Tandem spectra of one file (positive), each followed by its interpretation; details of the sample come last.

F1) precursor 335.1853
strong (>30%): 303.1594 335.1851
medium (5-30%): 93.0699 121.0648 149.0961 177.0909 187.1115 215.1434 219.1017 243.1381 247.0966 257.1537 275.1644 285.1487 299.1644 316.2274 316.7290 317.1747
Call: Composition C19H27O5+; not identified further. Confidence 1.00. Observed at 8.2 min.
Peak formulas, by exact mass: 93.0699 C7H9+; 121.0648 C8H9O+; 149.0961 C10H13O+; 177.0909 C11H13O2+; 187.1115 C13H15O+; 215.1434 C15H19O+; 219.1017 C13H15O3+; 243.1381 C16H19O2+ (loss of C3H8O3); 247.0966 C14H15O4+ (loss of C5H12O); 257.1537 C17H21O2+ (loss of C2H6O3); 275.1644 C17H23O3+ (loss of C2H4O2); 285.1487 C18H21O3+ (loss of CH6O2); 299.1644 C19H23O3+ (loss of 2 H2O); 303.1594 C18H23O4+ (loss of CH4O); 317.1747 C19H25O4+ (loss of H2O); 335.1851 C19H27O5+ (precursor)

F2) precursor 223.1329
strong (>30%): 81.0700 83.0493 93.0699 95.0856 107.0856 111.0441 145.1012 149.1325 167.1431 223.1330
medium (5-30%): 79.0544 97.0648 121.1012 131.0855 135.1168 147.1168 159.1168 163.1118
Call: Composition C13H19O3+; not identified further. Confidence 1.00. Observed at 8.2 min.
Peak formulas, by exact mass: 79.0544 C6H7+; 81.0700 C6H9+; 83.0493 C5H7O+; 93.0699 C7H9+; 95.0856 C7H11+; 97.0648 C6H9O+; 107.0856 C8H11+; 111.0441 C6H7O2+; 121.1012 C9H13+; 131.0855 C10H11+ (loss of C3H8O3); 135.1168 C10H15+ (loss of C3H4O3); 145.1012 C11H13+ (loss of C2H6O3); 147.1168 C11H15+ (loss of C2H4O3); 149.1325 C11H17+ (loss of C2H2O3); 159.1168 C12H15+ (loss of CH2O2 + H2O); 163.1118 C11H15O+ (loss of C2H4O2); 167.1431 C11H19O+ (loss of C2O2); 223.1330 C13H19O3+ (precursor)

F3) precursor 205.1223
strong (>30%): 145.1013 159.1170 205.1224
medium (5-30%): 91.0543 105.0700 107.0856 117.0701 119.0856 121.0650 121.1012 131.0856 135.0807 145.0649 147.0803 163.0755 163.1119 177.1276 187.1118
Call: Composition C13H17O2+; not identified further. Confidence 1.00. Observed at 8.3 min.
Peak formulas, by exact mass: 91.0543 C7H7+; 105.0700 C8H9+; 107.0856 C8H11+ (loss of C5H6O2); 117.0701 C9H9+ (loss of C4H8O2); 119.0856 C9H11+ (loss of C4H6O2); 121.0650 C8H9O+ (loss of C5H8O); 121.1012 C9H13+ (loss of C4H4O2); 131.0856 C10H11+ (loss of C3H6O2); 135.0807 C9H11O+ (loss of C4H6O); 145.0649 C10H9O+ (loss of C3H8O); 145.1013 C11H13+ (loss of C2H4O2); 147.0803 C10H11O+ (loss of C3H6O); 159.1170 C12H15+ (loss of CH2O2); 163.0755 C10H11O2+ (loss of C3H6); 163.1119 C11H15O+ (loss of C2H2O); 177.1276 C12H17O+ (loss of CO); 187.1118 C13H15O+ (loss of H2O); 205.1224 C13H17O2+ (precursor)

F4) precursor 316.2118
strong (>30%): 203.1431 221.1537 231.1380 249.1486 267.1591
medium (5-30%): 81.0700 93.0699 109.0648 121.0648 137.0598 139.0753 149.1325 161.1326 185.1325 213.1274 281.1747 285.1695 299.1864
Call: Composition C16H30NO5+; not identified further. Confidence 1.00. Observed at 8.3 min.
Peak formulas, by exact mass: 81.0700 C6H9+; 93.0699 C7H9+; 109.0648 C7H9O+; 121.0648 C8H9O+; 137.0598 C8H9O2+; 139.0753 C8H11O2+; 149.1325 C11H17+; 161.1326 C12H17+; 185.1325 C14H17+; 203.1431 C14H19O+; 213.1274 C15H17O+; 221.1537 C14H21O2+ (loss of C2H9NO3); 231.1380 C15H19O2+ (loss of CH11NO3); 249.1486 C15H21O3+ (loss of CH9NO2); 267.1591 C15H23O4+ (loss of CH7NO); 281.1747 C16H25O4+ (loss of H2O + NH3); 285.1695 C15H25O5+ (loss of CH5N)

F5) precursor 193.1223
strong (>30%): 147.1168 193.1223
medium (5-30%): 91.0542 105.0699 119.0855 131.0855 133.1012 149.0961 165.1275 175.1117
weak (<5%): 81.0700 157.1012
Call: Composition C12H17O2+; not identified further. Confidence 1.00. Observed at 8.3 min.
Peak formulas, by exact mass: 81.0700 C6H9+; 91.0542 C7H7+; 105.0699 C8H9+ (loss of C4H8O2); 119.0855 C9H11+ (loss of C3H6O2); 131.0855 C10H11+ (loss of C2H6O2); 133.1012 C10H13+ (loss of C2H4O2); 147.1168 C11H15+ (loss of CH2O2); 149.0961 C10H13O+ (loss of C2H4O); 157.1012 C12H13+ (loss of 2 H2O); 165.1275 C11H17O+ (loss of CO); 175.1117 C12H15O+ (loss of H2O); 193.1223 C12H17O2+ (precursor)

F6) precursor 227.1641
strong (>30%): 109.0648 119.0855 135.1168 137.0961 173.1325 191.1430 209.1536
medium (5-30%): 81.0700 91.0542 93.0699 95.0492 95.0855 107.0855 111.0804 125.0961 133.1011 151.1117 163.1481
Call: Composition C13H23O3+; not identified further. Possibly formed in the source. Confidence 1.00. Observed at 8.3 min.
Peak formulas, by exact mass: 81.0700 C6H9+; 91.0542 C7H7+; 93.0699 C7H9+; 95.0492 C6H7O+; 95.0855 C7H11+; 107.0855 C8H11+; 109.0648 C7H9O+; 111.0804 C7H11O+; 119.0855 C9H11+; 125.0961 C8H13O+; 133.1011 C10H13+ (loss of C3H10O3); 135.1168 C10H15+ (loss of C3H8O3); 137.0961 C9H13O+ (loss of C4H10O2); 151.1117 C10H15O+ (loss of C3H8O2); 163.1481 C12H19+ (loss of CH2O2 + H2O); 173.1325 C13H17+ (loss of 3 H2O); 191.1430 C13H19O+ (loss of 2 H2O); 209.1536 C13H21O2+ (loss of H2O)

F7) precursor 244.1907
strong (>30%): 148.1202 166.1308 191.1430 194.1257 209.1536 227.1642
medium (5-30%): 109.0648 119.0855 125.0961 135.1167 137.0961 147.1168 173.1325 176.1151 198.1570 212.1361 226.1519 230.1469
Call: Ion C13H26NO3+, likely [M+NH4]+ of C13H22O3; structure open. Confidence 0.99. Observed at 8.3 min.
Peak formulas, by exact mass: 109.0648 C7H9O+; 119.0855 C9H11+; 125.0961 C8H13O+; 135.1167 C10H15+; 147.1168 C11H15+ (loss of C2H11NO3); 173.1325 C13H17+ (loss of H9NO3); 191.1430 C13H19O+ (loss of 2 H2O + NH3); 209.1536 C13H21O2+ (loss of H2O + NH3); 227.1642 C13H23O3+ (loss of NH3)

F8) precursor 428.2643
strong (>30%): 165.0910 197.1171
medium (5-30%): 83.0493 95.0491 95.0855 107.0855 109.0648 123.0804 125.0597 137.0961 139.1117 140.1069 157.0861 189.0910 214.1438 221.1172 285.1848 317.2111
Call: Composition C22H38NO7+; not identified further. Confidence 1.00. Observed at 8.3 min.
Peak formulas, by exact mass: 83.0493 C5H7O+; 95.0491 C6H7O+; 95.0855 C7H11+; 107.0855 C8H11+; 109.0648 C7H9O+; 123.0804 C8H11O+; 125.0597 C7H9O2+; 137.0961 C9H13O+; 139.1117 C9H15O+; 140.1069 C8H14NO+; 157.0861 C8H13O3+; 165.0910 C10H13O2+; 189.0910 C12H13O2+; 197.1171 C11H17O3+; 214.1438 C11H20NO3+; 221.1172 C13H17O3+; 285.1848 C19H25O2+; 317.2111 C20H29O3+

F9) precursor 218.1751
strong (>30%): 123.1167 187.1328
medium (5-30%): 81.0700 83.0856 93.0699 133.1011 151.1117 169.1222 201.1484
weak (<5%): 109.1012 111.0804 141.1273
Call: Composition C11H24NO3+; not identified further. Confidence 1.00. Observed at 8.4 min.
Peak formulas, by exact mass: 81.0700 C6H9+; 83.0856 C6H11+; 93.0699 C7H9+; 109.1012 C8H13+; 111.0804 C7H11O+; 123.1167 C9H15+ (loss of C2H9NO3); 133.1011 C10H13+ (loss of CH11NO3); 141.1273 C9H17O+ (loss of C2H7NO2); 151.1117 C10H15O+ (loss of CH9NO2); 169.1222 C10H17O2+ (loss of CH7NO); 187.1328 C10H19O3+ (loss of CH5N); 201.1484 C11H21O3+ (loss of NH3)

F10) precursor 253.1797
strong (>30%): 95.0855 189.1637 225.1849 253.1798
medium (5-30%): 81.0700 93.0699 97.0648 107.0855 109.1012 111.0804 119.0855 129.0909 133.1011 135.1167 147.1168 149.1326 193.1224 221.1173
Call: Composition C15H25O3+; not identified further. Possibly formed in the source. Confidence 1.00. Observed at 8.4 min.
Peak formulas, by exact mass: 81.0700 C6H9+; 93.0699 C7H9+; 95.0855 C7H11+; 97.0648 C6H9O+; 107.0855 C8H11+; 109.1012 C8H13+; 111.0804 C7H11O+; 119.0855 C9H11+; 129.0909 C7H13O2+; 133.1011 C10H13+; 135.1167 C10H15+; 147.1168 C11H15+; 149.1326 C11H17+; 189.1637 C14H21+ (loss of CH2O2 + H2O); 193.1224 C12H17O2+ (loss of C3H8O); 225.1849 C14H25O2+ (loss of CO); 253.1798 C15H25O3+ (precursor)

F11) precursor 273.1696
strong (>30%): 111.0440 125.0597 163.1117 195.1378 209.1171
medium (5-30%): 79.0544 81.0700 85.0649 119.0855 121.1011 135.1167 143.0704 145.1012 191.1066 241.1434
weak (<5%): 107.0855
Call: Ion C14H25O5+, likely [M+H]+ of C14H24O5; structure open. Confidence 0.97. Observed at 8.4 min.
Peak formulas, by exact mass: 79.0544 C6H7+; 81.0700 C6H9+; 85.0649 C5H9O+; 107.0855 C8H11+; 111.0440 C6H7O2+; 119.0855 C9H11+; 121.1011 C9H13+; 125.0597 C7H9O2+; 135.1167 C10H15+; 143.0704 C7H11O3+; 145.1012 C11H13+; 163.1117 C11H15O+; 191.1066 C12H15O2+ (loss of C2H10O3); 195.1378 C12H19O2+ (loss of C2H6O3); 209.1171 C12H17O3+ (loss of C2H8O2); 241.1434 C13H21O4+ (loss of CH4O)

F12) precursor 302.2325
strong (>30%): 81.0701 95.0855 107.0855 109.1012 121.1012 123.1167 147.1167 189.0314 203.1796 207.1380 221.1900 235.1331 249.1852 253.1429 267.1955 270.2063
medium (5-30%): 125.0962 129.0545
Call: Composition C16H32NO4+; not identified further. Confidence 1.00. Observed at 8.5 min.
Peak formulas, by exact mass: 81.0701 C6H9+; 95.0855 C7H11+; 107.0855 C8H11+; 109.1012 C8H13+; 121.1012 C9H13+; 123.1167 C9H15+; 125.0962 C8H13O+; 129.0545 C6H9O3+; 147.1167 C11H15+; 203.1796 C15H23+ (loss of CH9NO4); 207.1380 C13H19O2+ (loss of C3H13NO2); 221.1900 C15H25O+ (loss of CH7NO3); 249.1852 C16H25O2+ (loss of 2 H2O + NH3); 267.1955 C16H27O3+ (loss of H2O + NH3); 270.2063 C15H28NO3+ (loss of CH4O)

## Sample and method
Source given for the study: Ocean Environmental Samples
Mass spectrometer: Q Exactive
This injection: method: Q Exactive LC-MS
Project: 220420 PlumesBlooms EnvMetabOrbi
Keywords: Ocean
